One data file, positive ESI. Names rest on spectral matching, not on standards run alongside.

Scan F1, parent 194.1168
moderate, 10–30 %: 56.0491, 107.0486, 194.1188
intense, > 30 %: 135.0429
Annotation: Likely formula C11H15NO2 ([M+H]+, ion C11H16NO2+). Observed at 5638 s.
Assigned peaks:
56.0491: C3H6N+ loss of C8H10O2
107.0486: C7H7O+ loss of C4H9NO
135.0429: C8H7O2+ loss of C3H9N
194.1188: C11H16NO2+ precursor
Possible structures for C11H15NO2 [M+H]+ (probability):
1,3-Benzodioxolylbutanamine, CCC(N)Cc1ccc2c(c1)OCO2 (0.08)
CNC(C)Cc1cccc(C(=O)O)c1 (in silico) (0.07)
not listed (0.85)

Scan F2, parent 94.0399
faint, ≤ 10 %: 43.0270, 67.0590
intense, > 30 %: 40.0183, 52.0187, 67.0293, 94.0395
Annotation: Likely formula C4H3N3 ([M+H]+, ion C4H4N3+). Observed at 5696 s.
Assigned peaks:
40.0183: C2H2N+ loss of C2H2N2
52.0187: C3H2N+ loss of CH2N2
67.0293: C3H3N2+ loss of HCN
94.0395: C4H4N3+ precursor
Possible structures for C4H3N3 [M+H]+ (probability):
1H-imidazole-5-carbonitrile, N#Cc1cnc[nH]1 (0.08)
2-(aminomethylidene)propanedinitrile, N#CC(C#N)=CN (0.07)
not listed (0.85)

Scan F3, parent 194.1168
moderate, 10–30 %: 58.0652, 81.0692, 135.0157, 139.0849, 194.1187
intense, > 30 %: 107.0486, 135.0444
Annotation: The ion is C11H16NO2+. Observed at 6056 s.
Assigned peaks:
58.0652: C3H8N+ loss of C8H8O2
81.0692: C6H9+ loss of C5H7NO2
107.0486: C7H7O+ loss of C4H9NO
135.0444: C8H7O2+ loss of C3H9N
194.1187: C11H16NO2+ precursor

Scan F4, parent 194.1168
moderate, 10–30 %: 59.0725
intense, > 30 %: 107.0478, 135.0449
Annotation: Likely formula C11H15NO2 ([M+H]+, ion C11H16NO2+). Observed at 5670 s.
Assigned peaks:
107.0478: C7H7O+ loss of C4H9NO
135.0449: C8H7O2+ loss of C3H9N
Possible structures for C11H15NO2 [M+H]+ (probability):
4-(propylaminomethyl)benzoic acid, CCCNCc1ccc(C(=O)O)cc1 (0.09)
CNC(C)Cc1cccc(C(=O)O)c1 (in silico) (0.07)
1,3-Benzodioxolylbutanamine, CCC(N)Cc1ccc2c(c1)OCO2 (0.05)
not listed (0.79)

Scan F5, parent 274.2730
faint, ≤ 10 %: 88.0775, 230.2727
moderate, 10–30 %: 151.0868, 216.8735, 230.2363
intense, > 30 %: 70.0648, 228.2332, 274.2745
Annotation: The ion is C16H36NO2+. Observed at 5794 s.
Assigned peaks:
228.2332: C14H30NO+ loss of C2H6O
274.2745: C16H36NO2+ precursor

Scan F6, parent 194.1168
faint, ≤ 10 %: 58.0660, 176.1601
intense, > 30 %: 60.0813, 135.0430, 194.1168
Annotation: The ion is C11H16NO2+. Observed at 5693 s.
Assigned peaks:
58.0660: C3H8N+ loss of C8H8O2
60.0813: C3H10N+ loss of C8H6O2
135.0430: C8H7O2+ loss of C3H9N
194.1168: C11H16NO2+ precursor
Possible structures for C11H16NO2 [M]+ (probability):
C[N+](C)(C)Cc1ccccc1C(=O)O (in silico) (0.13)
(4-carboxyphenyl)methyl-trimethylazanium, C[N+](C)(C)Cc1ccc(C(=O)O)cc1 (0.04)
C[N+](C)(C)CC(=O)c1ccc(O)cc1 (in silico) (0.04)
not listed (0.79)

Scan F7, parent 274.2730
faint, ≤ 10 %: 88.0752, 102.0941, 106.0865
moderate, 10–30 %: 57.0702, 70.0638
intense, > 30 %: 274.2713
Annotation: Level 2: Lauryldiethanolamine | C16H35NO2 | [M+H]+ | CCCCCCCCCCCCN(CCO)CCO Branching and double-bond position are not determined by this spectrum. Observed at 6056 s.
Assigned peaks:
57.0702: C4H9+
70.0638: C4H8N+
88.0752: C4H10NO+ loss of C12H26O
106.0865: C4H12NO2+ loss of C12H24
274.2713: C16H36NO2+ precursor

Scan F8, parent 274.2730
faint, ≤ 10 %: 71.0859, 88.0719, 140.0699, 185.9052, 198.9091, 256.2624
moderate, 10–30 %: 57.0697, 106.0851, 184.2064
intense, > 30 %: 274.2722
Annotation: The ion is C16H36NO2+. Observed at 5783 s.
Assigned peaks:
57.0697: C4H9+
106.0851: C4H12NO2+ loss of C12H24
184.2064: C12H26N+ loss of C4H10O2
256.2624: C16H34NO+ loss of H2O
274.2722: C16H36NO2+ precursor
Possible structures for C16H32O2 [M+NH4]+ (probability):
Palmitic acid, CCCCCCCCCCCCCCCC(=O)O (0.30)
not listed (0.70)

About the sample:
Organism: Homo sapiens
MS platform: 6545 Q-TOF LC/MS
Dose: 5 uL injection
Data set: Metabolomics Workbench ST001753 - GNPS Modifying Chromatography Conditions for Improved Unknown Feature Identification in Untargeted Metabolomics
Tags: GNPS
